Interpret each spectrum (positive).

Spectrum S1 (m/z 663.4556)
109.0680 (26) | 283.2469 (85) | 284.8006 (44) | 299.2432 (59) | 307.0980 (33) | 309.2689 (25) | 311.2850 (60) | 383.1338 (115) | 439.1966 (307) | 440.2040 (141) | 495.2628 (1000) | 496.2656 (395) | 496.4446 (22) | 497.2654 (116) | 523.4672 (344) | 524.4742 (118) | 551.3269 (587) = C34H48O4P+ | 552.3295 (231) | 553.3279 (54) | 607.3907 (335) = C38H56O4P+ (loss of C4H8) | 608.3906 (141) | 609.4005 (22) | 661.5435 (30) | 663.4597 (151) = C42H64O4P+ precursor
Annotation: Neutral formula C42H63O4P ([M+H]+); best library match Tris(2,4-di-tert-butylphenyl)phosphate, SMILES c1c(C(C)(C)C)ccc(OP(=O)(Oc2ccc(C(C)(C)C)cc2C(C)(C)C)Oc2ccc(C(C)(C)C)cc2C(C)(C)C)c1C(C)(C)C. Compound class: Organic phosphoric acids and derivatives. Elutes at 7.0 min.

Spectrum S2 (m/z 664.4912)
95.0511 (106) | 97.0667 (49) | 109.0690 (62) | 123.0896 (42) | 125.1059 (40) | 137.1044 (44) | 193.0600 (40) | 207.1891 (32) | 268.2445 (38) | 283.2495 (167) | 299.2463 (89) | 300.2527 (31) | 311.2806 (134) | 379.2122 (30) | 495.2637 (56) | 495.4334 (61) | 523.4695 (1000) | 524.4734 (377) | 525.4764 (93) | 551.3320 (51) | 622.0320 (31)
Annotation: Fragments are those of a phosphatidylethanolamine. Mass fits PE 30:0, C35H70NO8P, as [M+H]+. Elutes at 6.5 min.

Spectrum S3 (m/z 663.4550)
107.9320 (10) | 251.0298 (16) | 283.2476 (20) | 307.0963 (21) | 311.2810 (23) | 327.0670 (21) | 363.1664 (11) | 383.1316 (77) | 384.1396 (14) | 439.1988 (402) | 440.2045 (84) | 441.2013 (17) | 495.2627 (1000) | 496.2661 (408) | 497.2712 (74) | 523.4693 (57) | 524.4688 (30) | 551.3277 (509) = C34H48O4P+ | 552.3301 (221) | 553.3373 (48) | 607.3901 (276) = C38H56O4P+ (loss of C4H8) | 608.3943 (155) | 609.3967 (16) | 622.0254 (18) | 663.4551 (105) = C42H64O4P+ precursor
Annotation: Tris(2,4-di-tert-butylphenyl)phosphate, C42H63O4P, [M+H]+, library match (level 2). SMILES CC(C)(C)c1ccc(OP(=O)(Oc2ccc(C(C)(C)C)cc2C(C)(C)C)Oc2ccc(C(C)(C)C)cc2C(C)(C)C)c(C(C)(C)C)c1. (Organic phosphoric acids and derivatives). Elutes at 7.3 min.

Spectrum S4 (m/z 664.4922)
81.0336 (55) = C5H5O+ | 95.0498 (39) | 123.0859 (41) | 136.0326 (72) | 137.1043 (60) | 151.1231 (86) | 207.1933 (37) | 225.2038 (45) | 268.2471 (84) | 283.2508 (265) | 299.2449 (89) | 311.2853 (139) | 495.2593 (112) | 495.4422 (74) = C31H59O4+ | 523.4690 (1000) | 524.4744 (567) | 525.4736 (64) | 661.4731 (38)
Annotation: Lipid: PE 30:0 (C35H70NO8P, [M+H]+). Elutes at 6.5 min.

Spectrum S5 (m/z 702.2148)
115.0564 (278) | 167.0298 (95) | 184.0512 (119) | 194.9815 (115) | 223.0444 (347) = C7H11O8+ | 224.0457 (82) | 225.0243 (185) = C6H9O9+ | 266.9863 (97) = C7H2F3N2O6+ | 281.0375 (126) | 284.9962 (286) | 285.9952 (81) | 297.0680 (97) | 299.0489 (436) | 300.0520 (110) | 341.0056 (121) | 355.0598 (1000) | 356.0602 (265) | 357.0572 (228) | 359.0187 (398) | 360.0200 (136) | 361.0147 (72) | 371.0917 (260) | 372.0958 (69) | 405.3395 (138) | 423.3528 (113) | 429.0811 (220) = C21H17O10+ | 430.0823 (91) | 431.0806 (74)
Annotation: Ion C30H35F3N3O13+; neutral C30H34F3N3O13, RDBE 14; structure open. Elutes at 6.9 min.

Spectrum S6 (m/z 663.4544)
123.0124 (13) | 283.2504 (12) | 307.0948 (10) | 311.2812 (18) | 383.1329 (98) | 384.1400 (14) | 439.1985 (324) | 440.2016 (84) | 441.2068 (10) | 495.1617 (10) | 495.2627 (1000) | 496.2655 (301) | 497.2689 (67) | 551.3266 (510) = C34H48O4P+ | 552.3276 (210) | 553.3334 (45) | 607.3919 (248) = C38H56O4P+ (loss of C4H8) | 608.3928 (157) | 609.4056 (14) | 661.3431 (13) | 663.4560 (55) = C42H64O4P+ precursor
Annotation: C42H63O4P, seen as [M+H]+. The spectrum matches Tris(2,4-di-tert-butylphenyl)phosphate, CC(C)(C)c1cc(C(C)(C)C)ccc1OP(=O)(Oc1ccc(C(C)(C)C)cc1C(C)(C)C)Oc1ccc(C(C)(C)C)cc1C(C)(C)C (MSI level 2). (Organic acids and derivatives > Organic phosphoric acids and derivatives). Elutes at 8.3 min.

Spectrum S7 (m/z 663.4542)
109.0689 (27) | 251.0293 (17) | 283.2512 (45) | 309.2659 (19) | 311.2814 (48) | 312.2806 (17) | 327.0647 (23) | 383.1309 (111) | 384.1392 (20) | 437.1907 (23) | 439.1969 (375) | 440.2017 (92) | 441.2077 (18) | 495.2645 (1000) = C30H40O4P+ | 495.4399 (27) | 496.2651 (369) | 497.2666 (69) | 523.4698 (168) | 524.4694 (51) | 525.4716 (25) | 551.3249 (557) | 552.3273 (224) | 553.3348 (35) | 607.3942 (273) | 608.3940 (113) | 609.3924 (23) | 661.5513 (22) | 663.4586 (70) = C42H64O4P+ precursor
Annotation: Level 2: Tris(2,4-di-tert-butylphenyl)phosphate | C42H63O4P | [M+H]+ | c1(C(C)(C)C)cc(C(C)(C)C)ccc1OP(=O)(Oc1ccc(C(C)(C)C)cc1C(C)(C)C)Oc1ccc(C(C)(C)C)cc1C(C)(C)C. Compound class: Organic acids and derivatives > Organic phosphoric acids and derivatives. Elutes at 7.1 min.

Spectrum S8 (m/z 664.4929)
95.0508 (30) | 109.0689 (60) | 111.0861 (32) | 125.1025 (36) | 136.0338 (49) | 137.1046 (61) | 151.1209 (42) | 207.1911 (47) | 268.2466 (59) | 283.2479 (167) | 299.2433 (51) | 309.2635 (46) | 311.2830 (184) | 312.2805 (37) | 422.2615 (28) | 495.2666 (29) | 495.4391 (69) = C31H59O4+ | 496.2682 (35) | 523.4694 (1000) | 524.4701 (438) | 525.4742 (97) | 551.3245 (43) | 622.0317 (26) | 661.4786 (33)
Annotation: Level 3: PE 30:0 | C35H70NO8P | [M+H]+. Elutes at 6.5 min.

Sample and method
Organism: Staphylococcus sp.
MS platform: impact HD
Study design: Bacterial and fungal isolates from healthy human skin were grown in TSB and their culture extracts profiled by LC-MS/MS. The dataset is a metabolomic resource of individual isolates, with internal QC runs and no designed comparison groups.
Material: culture extract of skin isolate
Medium: TSB
Extract: SPE HLB, 100% MeOH elution
Setting: human skin isolate
Study: Human Skin Microbiome Isolates
